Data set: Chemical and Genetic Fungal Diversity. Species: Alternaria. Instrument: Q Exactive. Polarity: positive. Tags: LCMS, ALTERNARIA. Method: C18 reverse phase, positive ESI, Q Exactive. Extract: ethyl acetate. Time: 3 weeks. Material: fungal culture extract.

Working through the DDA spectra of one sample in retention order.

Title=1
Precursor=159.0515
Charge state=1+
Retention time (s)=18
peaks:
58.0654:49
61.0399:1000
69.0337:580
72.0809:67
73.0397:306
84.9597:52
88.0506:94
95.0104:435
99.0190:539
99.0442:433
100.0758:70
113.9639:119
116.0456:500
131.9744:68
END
Ion C4H7N4O3+, likely [M+H]+ of C4H6N4O3; structure open.
Annotated peaks: 73.0397 C2H5N2O+ (loss of C2H2N2O2); 99.0190 C3H3N2O2+ (loss of CH4N2O); 116.0456 C3H6N3O2+ (loss of HNCO)
Possible structures for C4H6N4O3 [M+H]+ (probability): Allantoin, NC(=O)NC1N=C(O)N=C1O, p=0.45; 6-amino-5-nitroso-1,3-diazinane-2,4-dione, NC1NC(=O)NC(=O)C1N=O, p=0.06; (5-hydroxy-2-oxo-1H-imidazol-3-yl)urea, NC(=O)Nn1cc(O)[nH]c1=O, p=0.04; other, p=0.45

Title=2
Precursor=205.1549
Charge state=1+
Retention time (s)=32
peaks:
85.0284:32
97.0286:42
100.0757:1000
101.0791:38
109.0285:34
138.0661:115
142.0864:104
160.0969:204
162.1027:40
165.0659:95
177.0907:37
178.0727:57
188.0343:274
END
The ion is C9H21N2O3+.
Annotated peaks: 97.0286 C5H5O2+ (loss of C4H16N2O); 100.0757 C5H10NO+ (loss of C4H11NO2); 142.0864 C7H12NO2+ (loss of C2H9NO); 160.0969 C7H14NO3+ (loss of C2H7N)

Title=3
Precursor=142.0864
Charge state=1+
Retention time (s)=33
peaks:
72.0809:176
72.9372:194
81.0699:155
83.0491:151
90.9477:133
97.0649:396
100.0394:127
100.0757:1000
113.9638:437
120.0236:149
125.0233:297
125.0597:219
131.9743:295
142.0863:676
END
The ion is C7H12NO2+.
Annotated peaks: 72.0809 C4H10N+ (loss of C3H2O2); 81.0699 C6H9+ (loss of CH3NO2); 83.0491 C5H7O+ (loss of C2H5NO); 97.0649 C6H9O+ (loss of CH3NO); 100.0394 C4H6NO2+ (loss of C3H6); 100.0757 C5H10NO+ (loss of C2H2O); 125.0597 C7H9O2+ (loss of NH3); 142.0863 C7H12NO2+ (precursor)

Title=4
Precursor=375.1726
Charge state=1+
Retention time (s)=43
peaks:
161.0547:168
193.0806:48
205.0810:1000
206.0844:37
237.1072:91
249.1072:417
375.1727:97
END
No confident match or formula.

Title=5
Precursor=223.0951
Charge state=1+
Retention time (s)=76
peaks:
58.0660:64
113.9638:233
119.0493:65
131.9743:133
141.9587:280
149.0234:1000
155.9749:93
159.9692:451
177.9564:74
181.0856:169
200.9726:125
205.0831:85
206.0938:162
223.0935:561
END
Unknown.

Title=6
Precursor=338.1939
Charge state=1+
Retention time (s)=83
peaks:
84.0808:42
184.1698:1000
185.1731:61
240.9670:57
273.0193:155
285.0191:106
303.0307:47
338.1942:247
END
Ion C16H29NNaO5+, likely [M+Na]+ of C16H29NO5; structure open. Another ion of the same compound would help confirm this.
Annotated peaks: 84.0808 C5H10N+; 184.1698 C11H22NO+ (loss of C5H7NaO4); 338.1942 C16H29NNaO5+ (precursor)

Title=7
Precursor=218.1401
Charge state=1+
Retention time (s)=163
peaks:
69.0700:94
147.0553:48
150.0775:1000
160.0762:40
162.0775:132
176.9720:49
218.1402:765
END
Ion C11H16N5+, likely [M+H]+ of C11H15N5; structure open.
Annotated peaks: 69.0700 C5H9+ (loss of C6H7N5); 150.0775 C6H8N5+ (loss of C5H8); 162.0775 C7H8N5+ (loss of C4H8); 218.1402 C11H16N5+ (precursor)
Possible structures for C11H15N5 [M+H]+ (probability): 9-methyl-N-(3-methylbut-2-enyl)purin-6-amine, CC(C)=CCNc1ncnc2c1ncn2C, p=0.18; N-methyl-N-(3-methylbut-2-enyl)-7H-purin-6-amine, CC(C)=CCN(C)c1ncnc2nc[nH]c12, p=0.10; CC(C)=CCNc1ncnc2c1cnn2C, p=0.07; 7-methyl-N-(3-methylbut-2-enyl)purin-6-amine, CC(C)=CCNc1ncnc2ncn(C)c12, p=0.06; other, p=0.59

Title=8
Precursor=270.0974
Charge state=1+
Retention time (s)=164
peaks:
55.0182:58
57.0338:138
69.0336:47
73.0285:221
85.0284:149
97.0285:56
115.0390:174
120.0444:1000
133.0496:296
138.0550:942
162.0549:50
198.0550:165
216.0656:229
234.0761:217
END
Ion C12H16NO6+, likely [M+H]+ of C12H15NO6; structure open. Likely class: Benzene and substituted derivatives.
Annotated peaks: 55.0182 C3H3O+; 57.0338 C3H5O+; 69.0336 C4H5O+; 73.0285 C3H5O2+ (loss of C9H11NO4); 85.0284 C4H5O2+ (loss of C8H11NO4); 97.0285 C5H5O2+ (loss of C7H11NO4); 115.0390 C5H7O3+ (loss of C7H9NO3); 120.0444 C7H6NO+ (loss of C5H10O5); 133.0496 C5H9O4+ (loss of C7H7NO2); 138.0550 C7H8NO2+ (loss of C5H8O4); 162.0549 C9H8NO2+ (loss of C3H8O4); 198.0550 C12H8NO2+ (loss of H8O4); 216.0656 C12H10NO3+ (loss of 3 H2O); 234.0761 C12H12NO4+ (loss of 2 H2O)
Possible structures for C12H15NO6 [M+H]+ (probability): O=C(O)c1ccccc1NC1OC(CO)C(O)C1O, p=0.08; 2-[(3,4,5-trihydroxyoxan-2-yl)amino]benzoic acid, O=C(O)c1ccccc1NC1OCC(O)C(O)C1O, p=0.06; other, p=0.86

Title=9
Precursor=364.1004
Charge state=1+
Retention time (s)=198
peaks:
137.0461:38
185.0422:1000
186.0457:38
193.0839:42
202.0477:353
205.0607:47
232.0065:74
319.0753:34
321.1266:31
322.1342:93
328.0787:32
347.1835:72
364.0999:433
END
Ion C15H19NNaO8+, likely [M+Na]+ of C15H19NO8; structure open.
Annotated peaks: 185.0422 C6H10NaO5+ (loss of C9H9NO3); 193.0839 C9H14NaO3+ (loss of C6H5NO5); 202.0477 C9H9NNaO3+ (loss of C6H10O5); 232.0065 C5H7NNaO8+ (loss of C10H12); 364.0999 C15H19NNaO8+ (precursor)
Possible structures for C15H19NO8 [M+Na]+ (probability): CC(=O)Nc1ccccc1C(=O)OC1OC(CO)C(O)C(O)C1O (in silico), p=0.11; other, p=0.89

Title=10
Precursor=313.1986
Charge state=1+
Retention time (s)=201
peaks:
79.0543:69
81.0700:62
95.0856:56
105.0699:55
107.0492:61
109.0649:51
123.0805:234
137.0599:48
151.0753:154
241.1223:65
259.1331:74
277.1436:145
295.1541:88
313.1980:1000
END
Ion C15H30NaO5+, likely [M+Na]+ of C15H30O5; structure open. Another ion of the same compound would help confirm this.
Annotated peaks: 79.0543 C6H7+; 81.0700 C6H9+; 95.0856 C7H11+; 105.0699 C8H9+; 107.0492 C7H7O+; 109.0649 C7H9O+; 123.0805 C8H11O+ (loss of C7H19NaO4); 137.0599 C8H9O2+ (loss of C7H21NaO3); 151.0753 C9H11O2+ (loss of C6H19NaO3); 313.1980 C15H30NaO5+ (precursor)

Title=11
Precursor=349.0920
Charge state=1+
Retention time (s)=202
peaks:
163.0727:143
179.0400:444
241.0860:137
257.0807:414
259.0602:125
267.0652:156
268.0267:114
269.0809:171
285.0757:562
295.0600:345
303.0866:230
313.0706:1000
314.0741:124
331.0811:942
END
Ion C17H17O8+, likely [M+H]+ of C17H16O8; structure open.
Annotated peaks: 241.0860 C15H13O3+ (loss of C2H4O5); 257.0807 C15H13O4+ (loss of C2H4O4); 259.0602 C14H11O5+ (loss of C3H6O3); 267.0652 C16H11O4+ (loss of CH6O4); 269.0809 C16H13O4+ (loss of CH4O4); 285.0757 C16H13O5+ (loss of CH2O2 + H2O); 295.0600 C17H11O5+ (loss of 3 H2O); 303.0866 C16H15O6+ (loss of CH2O2); 313.0706 C17H13O6+ (loss of 2 H2O); 331.0811 C17H15O7+ (loss of H2O)

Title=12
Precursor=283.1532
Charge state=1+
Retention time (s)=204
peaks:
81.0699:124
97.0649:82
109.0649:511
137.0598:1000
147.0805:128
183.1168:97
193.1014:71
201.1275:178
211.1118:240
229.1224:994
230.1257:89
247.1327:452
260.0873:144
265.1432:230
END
Ion C15H23O5+, likely [M+H]+ of C15H22O5; structure open.
Annotated peaks: 81.0699 C6H9+; 97.0649 C6H9O+ (loss of C9H14O4); 109.0649 C7H9O+ (loss of C8H14O4); 137.0598 C8H9O2+ (loss of C7H14O3); 147.0805 C10H11O+ (loss of C5H12O4); 183.1168 C14H15+ (loss of CH8O5); 193.1014 C15H13+ (loss of H10O5); 201.1275 C14H17O+ (loss of CH6O4); 211.1118 C15H15O+ (loss of H8O4); 229.1224 C15H17O2+ (loss of 3 H2O); 247.1327 C15H19O3+ (loss of 2 H2O); 265.1432 C15H21O4+ (loss of H2O)

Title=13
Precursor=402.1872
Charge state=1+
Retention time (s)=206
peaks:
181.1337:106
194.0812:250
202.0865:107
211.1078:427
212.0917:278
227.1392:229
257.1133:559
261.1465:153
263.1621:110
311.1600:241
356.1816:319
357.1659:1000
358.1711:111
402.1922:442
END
Ion C17H28N3O8+, likely [M+H]+ of C17H27N3O8; structure open.
Annotated peaks: 181.1337 C10H17N2O+; 194.0812 C10H12NO3+; 202.0865 C12H12NO2+; 211.1078 C10H15N2O3+ (loss of C7H13NO5); 212.0917 C10H14NO4+ (loss of C7H14N2O4); 227.1392 C11H19N2O3+ (loss of C6H9NO5); 257.1133 C11H17N2O5+ (loss of C6H11NO3); 261.1465 C14H19N3O2+•; 263.1621 C14H21N3O2+•; 311.1600 C15H23N2O5+ (loss of C2H5NO3); 356.1816 C16H26N3O6+ (loss of CH2O2); 357.1659 C16H25N2O7+ (loss of CH3NO)

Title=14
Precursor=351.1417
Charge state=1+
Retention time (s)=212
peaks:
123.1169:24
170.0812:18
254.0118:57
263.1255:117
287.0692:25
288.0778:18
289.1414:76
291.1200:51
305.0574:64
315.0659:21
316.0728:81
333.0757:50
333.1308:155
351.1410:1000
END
The ion is C16H24NaO7+.
Annotated peaks: 123.1169 C9H15+; 263.1255 C13H20NaO4+ (loss of C3H4O3); 289.1414 C15H22NaO4+ (loss of CH2O3); 291.1200 C14H20NaO5+ (loss of C2H4O2); 333.1308 C16H22NaO6+ (loss of H2O); 351.1410 C16H24NaO7+ (precursor)

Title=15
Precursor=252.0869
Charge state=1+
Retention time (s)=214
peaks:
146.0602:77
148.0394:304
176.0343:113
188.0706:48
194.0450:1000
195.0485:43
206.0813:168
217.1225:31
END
The ion is C12H14NO5+.
Annotated peaks: 146.0602 C9H8NO+ (loss of C3H6O4); 148.0394 C8H6NO2+ (loss of C4H8O3); 176.0343 C9H6NO3+ (loss of C3H8O2); 188.0706 C11H10NO2+ (loss of CH2O2 + H2O); 194.0450 C9H8NO4+ (loss of C3H6O); 206.0813 C11H12NO3+ (loss of CH2O2)

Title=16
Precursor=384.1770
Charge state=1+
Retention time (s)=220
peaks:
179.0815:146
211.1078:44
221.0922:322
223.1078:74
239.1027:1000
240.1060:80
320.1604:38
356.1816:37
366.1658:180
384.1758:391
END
Ion C17H26N3O7+, likely [M+H]+ of C17H25N3O7; structure open. Likely class: Carboxylic acids and derivatives.
Annotated peaks: 179.0815 C9H11N2O2+; 211.1078 C10H15N2O3+ (loss of C7H11NO4); 221.0922 C11H13N2O3+ (loss of C6H13NO4); 223.1078 C11H15N2O3+ (loss of C6H11NO4); 239.1027 C11H15N2O4+ (loss of C6H11NO3); 366.1658 C17H24N3O6+ (loss of H2O); 384.1758 C17H26N3O7+ (precursor)

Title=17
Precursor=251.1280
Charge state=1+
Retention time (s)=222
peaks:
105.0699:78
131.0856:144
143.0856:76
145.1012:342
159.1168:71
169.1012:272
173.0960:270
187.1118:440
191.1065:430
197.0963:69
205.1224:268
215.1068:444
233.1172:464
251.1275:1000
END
Level 3: related to the [M+H]+ ion of 14-Hydroxy-Parthenolide, C=C1C(=O)OC2C1CCC(CO)=CCCC1(C)OC21, with -CH2 (-14.0157 Da). So [M+H]+ of C14H18O4. Suggests one CH2 fewer (demethylated form or lower homolog). The link is tentative.
Annotated peaks: 105.0699 C8H9+ (loss of C6H10O4); 131.0856 C10H11+ (loss of C4H8O4); 143.0856 C11H11+ (loss of C3H8O4); 145.1012 C11H13+ (loss of C3H6O4); 159.1168 C12H15+ (loss of C2H4O4); 169.1012 C13H13+ (loss of CH6O4); 173.0960 C12H13O+ (loss of C2H6O3); 187.1118 C13H15O+ (loss of CH2O2 + H2O); 191.1065 C12H15O2+ (loss of C2H4O2); 197.0963 C14H13O+ (loss of 3 H2O); 205.1224 C13H17O2+ (loss of CH2O2); 215.1068 C14H15O2+ (loss of 2 H2O); 233.1172 C14H17O3+ (loss of H2O); 251.1275 C14H19O4+ (precursor)

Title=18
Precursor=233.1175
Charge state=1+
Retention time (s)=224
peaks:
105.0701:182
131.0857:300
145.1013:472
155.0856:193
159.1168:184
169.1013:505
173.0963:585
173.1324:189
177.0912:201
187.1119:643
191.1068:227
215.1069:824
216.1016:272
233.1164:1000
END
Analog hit: parthenolide | C=C1C(=O)OC2C1CCC(C)=CCCC1(C)OC21 | [M+H-H2O]+ | delta +1.9793 | +O -CH2. Ion formula C14H17O3+. The scaffold is a hypothesis. May be an in-source fragment of 17.
Annotated peaks: 105.0701 C8H9+ (loss of C6H8O3); 131.0857 C10H11+ (loss of C4H6O3); 145.1013 C11H13+ (loss of C3H4O3); 155.0856 C12H11+ (loss of C2H6O3); 159.1168 C12H15+ (loss of C2H2O3); 169.1013 C13H13+ (loss of CH2O2 + H2O); 173.0963 C12H13O+ (loss of C2H4O2); 177.0912 C11H13O2+ (loss of C3H4O); 187.1119 C13H15O+ (loss of CH2O2); 191.1068 C12H15O2+ (loss of C2H2O); 215.1069 C14H15O2+ (loss of H2O); 233.1164 C14H17O3+ (precursor)

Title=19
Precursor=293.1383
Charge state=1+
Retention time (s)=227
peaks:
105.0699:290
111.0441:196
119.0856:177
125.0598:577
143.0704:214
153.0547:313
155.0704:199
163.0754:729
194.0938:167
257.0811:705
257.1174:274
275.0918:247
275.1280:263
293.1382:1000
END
The ion is C16H21O5+.
Annotated peaks: 105.0699 C8H9+ (loss of C8H12O5); 111.0441 C6H7O2+ (loss of C10H14O3); 119.0856 C9H11+ (loss of C7H10O5); 125.0598 C7H9O2+ (loss of C9H12O3); 143.0704 C7H11O3+ (loss of C9H10O2); 153.0547 C8H9O3+ (loss of C8H12O2); 155.0704 C8H11O3+ (loss of C8H10O2); 163.0754 C10H11O2+ (loss of C6H10O3); 194.0938 C11H14O3+•; 257.1174 C16H17O3+ (loss of 2 H2O); 275.1280 C16H19O4+ (loss of H2O); 293.1382 C16H21O5+ (precursor)

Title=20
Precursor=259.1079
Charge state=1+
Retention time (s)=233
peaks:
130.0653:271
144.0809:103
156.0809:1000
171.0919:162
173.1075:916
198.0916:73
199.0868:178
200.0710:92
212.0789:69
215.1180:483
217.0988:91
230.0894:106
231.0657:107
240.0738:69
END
Ion C14H15N2O3+, likely [M+H]+ of C14H14N2O3; structure open.
Annotated peaks: 130.0653 C9H8N+ (loss of C5H7NO3); 144.0809 C10H10N+ (loss of C4H5NO3); 156.0809 C11H10N+ (loss of C3H5NO3); 171.0919 C11H11N2+ (loss of C3H4O3); 173.1075 C11H13N2+ (loss of C3H2O3); 198.0916 C13H12NO+ (loss of CH3NO2); 199.0868 C12H11N2O+ (loss of C2H4O2); 200.0710 C12H10NO2+ (loss of C2H5NO); 215.1180 C13H15N2O+ (loss of CO2)

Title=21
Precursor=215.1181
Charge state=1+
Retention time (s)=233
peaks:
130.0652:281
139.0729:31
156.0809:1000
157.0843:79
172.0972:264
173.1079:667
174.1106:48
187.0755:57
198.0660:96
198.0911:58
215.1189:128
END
Ion C13H15N2O+, likely [M+H]+ of C13H14N2O; structure open.
Annotated peaks: 130.0652 C9H8N+ (loss of C4H7NO); 156.0809 C11H10N+ (loss of C2H5NO); 173.1079 C11H13N2+ (loss of C2H2O); 198.0911 C13H12NO+ (loss of NH3); 215.1189 C13H15N2O+ (precursor)

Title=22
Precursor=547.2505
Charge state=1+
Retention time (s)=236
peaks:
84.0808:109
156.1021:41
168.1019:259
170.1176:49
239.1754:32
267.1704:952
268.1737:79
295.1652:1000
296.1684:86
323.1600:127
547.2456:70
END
Ion C24H39N2O12+; neutral C24H38N2O12, RDBE 7; structure open.
Annotated peaks: 84.0808 C5H10N+; 156.1021 C8H14NO2+; 168.1019 C9H14NO2+; 170.1176 C9H16NO2+; 267.1704 C14H23N2O3+; 295.1652 C15H23N2O4+; 323.1600 C16H23N2O5+; 547.2456 C24H39N2O12+ (precursor)

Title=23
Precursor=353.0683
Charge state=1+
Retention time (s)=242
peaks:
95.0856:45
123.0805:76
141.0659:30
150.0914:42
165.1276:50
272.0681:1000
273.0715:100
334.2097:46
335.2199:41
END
No confident match or formula.

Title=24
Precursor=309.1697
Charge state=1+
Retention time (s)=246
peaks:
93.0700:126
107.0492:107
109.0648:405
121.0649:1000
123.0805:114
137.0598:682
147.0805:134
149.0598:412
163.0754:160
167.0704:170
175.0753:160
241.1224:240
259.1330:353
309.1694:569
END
The ion is C17H25O5+.
Annotated peaks: 93.0700 C7H9+; 107.0492 C7H7O+; 109.0648 C7H9O+; 121.0649 C8H9O+ (loss of C9H16O4); 123.0805 C8H11O+ (loss of C9H14O4); 137.0598 C8H9O2+ (loss of C9H16O3); 147.0805 C10H11O+ (loss of C7H14O4); 149.0598 C9H9O2+ (loss of C8H16O3); 163.0754 C10H11O2+ (loss of C7H14O3); 167.0704 C9H11O3+ (loss of C8H14O2); 175.0753 C11H11O2+ (loss of C6H14O3); 241.1224 C16H17O2+ (loss of CH8O3); 259.1330 C16H19O3+ (loss of CH6O2); 309.1694 C17H25O5+ (precursor)

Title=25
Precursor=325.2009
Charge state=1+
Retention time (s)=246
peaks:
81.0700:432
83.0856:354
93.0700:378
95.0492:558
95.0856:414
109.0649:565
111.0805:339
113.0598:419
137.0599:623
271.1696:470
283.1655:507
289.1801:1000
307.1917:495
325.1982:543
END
Unknown.

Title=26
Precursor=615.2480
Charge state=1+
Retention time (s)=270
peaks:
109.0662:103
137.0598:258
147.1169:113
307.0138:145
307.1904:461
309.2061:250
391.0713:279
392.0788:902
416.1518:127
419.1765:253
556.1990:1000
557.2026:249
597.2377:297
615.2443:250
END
Best formula C36H33F3N2O4 as [M+H]+; not identified further.
Annotated peaks: 109.0662 C4H10FO2+; 137.0598 C8H9O2+; 147.1169 C11H15+; 307.1904 C18H27O4+; 416.1518 C28H20N2O2+•; 556.1990 C33H27F3N2O3+•; 597.2377 C36H32F3N2O3+ (loss of H2O); 615.2443 C36H34F3N2O4+ (precursor)

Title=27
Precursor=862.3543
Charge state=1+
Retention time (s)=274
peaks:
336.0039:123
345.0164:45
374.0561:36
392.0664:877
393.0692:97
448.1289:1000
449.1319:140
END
No confident match or formula.

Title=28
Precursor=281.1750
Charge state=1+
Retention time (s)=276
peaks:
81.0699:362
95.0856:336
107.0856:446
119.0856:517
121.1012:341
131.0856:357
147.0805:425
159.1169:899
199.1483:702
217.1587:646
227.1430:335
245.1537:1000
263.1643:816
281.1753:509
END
Tentative: 12,15-dihydroxy-7-methyl-8-oxabicyclo[11.3.0]hexadeca-2,10-dien-9-one (C16H24O4, [M+H]+), CC1CCCC=CC2CC(O)CC2C(O)C=CC(=O)O1, or a close isomer. Class: Macrolides and analogues.
Annotated peaks: 81.0699 C6H9+; 95.0856 C7H11+ (loss of C9H14O4); 107.0856 C8H11+ (loss of C8H14O4); 119.0856 C9H11+ (loss of C7H14O4); 131.0856 C10H11+ (loss of C6H14O4); 147.0805 C10H11O+ (loss of C6H14O3); 159.1169 C12H15+ (loss of C4H10O4); 199.1483 C15H19+ (loss of CH6O4); 217.1587 C15H21O+ (loss of CH2O2 + H2O); 227.1430 C16H19O+ (loss of 3 H2O); 245.1537 C16H21O2+ (loss of 2 H2O); 263.1643 C16H23O3+ (loss of H2O); 281.1753 C16H25O4+ (precursor)

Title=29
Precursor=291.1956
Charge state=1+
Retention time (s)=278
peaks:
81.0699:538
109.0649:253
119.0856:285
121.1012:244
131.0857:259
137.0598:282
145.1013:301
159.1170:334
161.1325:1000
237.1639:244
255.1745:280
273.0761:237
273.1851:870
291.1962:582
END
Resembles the [M+H-H2O]+ spectrum of Walleminone (C=C1CC(O)C(O)C(C)C(=O)CC2C1CC2(C)C, m/z 235.1693); the precursor differs by +C3H4O. That gives C18H27O3+. The scaffold is a hypothesis.
Annotated peaks: 81.0699 C6H9+; 109.0649 C7H9O+ (loss of C11H18O2); 119.0856 C9H11+ (loss of C9H16O3); 131.0857 C10H11+ (loss of C8H16O3); 145.1013 C11H13+ (loss of C7H14O3); 159.1170 C12H15+ (loss of C6H12O3); 161.1325 C12H17+ (loss of C6H10O3); 255.1745 C18H23O+ (loss of 2 H2O); 273.1851 C18H25O2+ (loss of H2O); 291.1962 C18H27O3+ (precursor)

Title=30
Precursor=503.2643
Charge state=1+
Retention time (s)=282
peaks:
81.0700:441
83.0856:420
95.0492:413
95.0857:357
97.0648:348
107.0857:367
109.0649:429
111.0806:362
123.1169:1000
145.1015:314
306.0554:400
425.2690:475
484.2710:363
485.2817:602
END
The ion is C28H39O8+.
Annotated peaks: 81.0700 C6H9+; 83.0856 C6H11+; 95.0492 C6H7O+; 95.0857 C7H11+; 97.0648 C6H9O+; 107.0857 C8H11+; 109.0649 C7H9O+; 111.0806 C7H11O+; 123.1169 C9H15+; 145.1015 C11H13+; 425.2690 C27H37O4+ (loss of CH2O4)

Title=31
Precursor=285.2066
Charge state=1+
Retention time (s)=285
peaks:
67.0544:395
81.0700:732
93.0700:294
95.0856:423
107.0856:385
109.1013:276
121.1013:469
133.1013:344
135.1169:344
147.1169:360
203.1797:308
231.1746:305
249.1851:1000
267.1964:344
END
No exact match. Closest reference: FA 18:2;O3 ([M+H-H2O]+ 311.2217), shifted by -26.0157 (-C2H2). Ion formula C16H29O4+. The scaffold is a hypothesis.
Annotated peaks: 67.0544 C5H7+; 81.0700 C6H9+; 93.0700 C7H9+ (loss of C9H20O4); 95.0856 C7H11+ (loss of C9H18O4); 107.0856 C8H11+ (loss of C8H18O4); 109.1013 C8H13+ (loss of C8H16O4); 133.1013 C10H13+ (loss of C6H16O4); 135.1169 C10H15+ (loss of C6H14O4); 147.1169 C11H15+ (loss of C5H14O4); 203.1797 C15H23+ (loss of CH6O4); 231.1746 C16H23O+ (loss of 3 H2O); 249.1851 C16H25O2+ (loss of 2 H2O); 267.1964 C16H27O3+ (loss of H2O)

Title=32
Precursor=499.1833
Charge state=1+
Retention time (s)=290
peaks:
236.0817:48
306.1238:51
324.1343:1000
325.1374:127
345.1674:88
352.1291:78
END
Unknown.

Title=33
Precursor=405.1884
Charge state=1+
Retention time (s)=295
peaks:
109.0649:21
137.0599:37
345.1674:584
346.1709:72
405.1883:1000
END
Ion C20H30NaO7+, likely [M+Na]+ of C20H30O7; structure open.
Annotated peaks: 137.0599 C8H9O2+; 345.1674 C18H26NaO5+ (loss of C2H4O2); 405.1883 C20H30NaO7+ (precursor)
Possible structures for C20H30O7 [M+Na]+ (probability): CC(=O)OCC1(C)C(OC(C)=O)CCC2(C)C(CCC(=O)O)C(=O)CCC12, p=0.05; COC1C=C(C)CC(O)C2(O)C(CC2(C)COC(C)=O)C(COC(C)=O)=C1, p=0.04; CC(=O)OCC12CCC(C)=CC1OC1C(O)C(OC(C)=O)C2(C)C1(C)CO, p=0.04; other, p=0.87
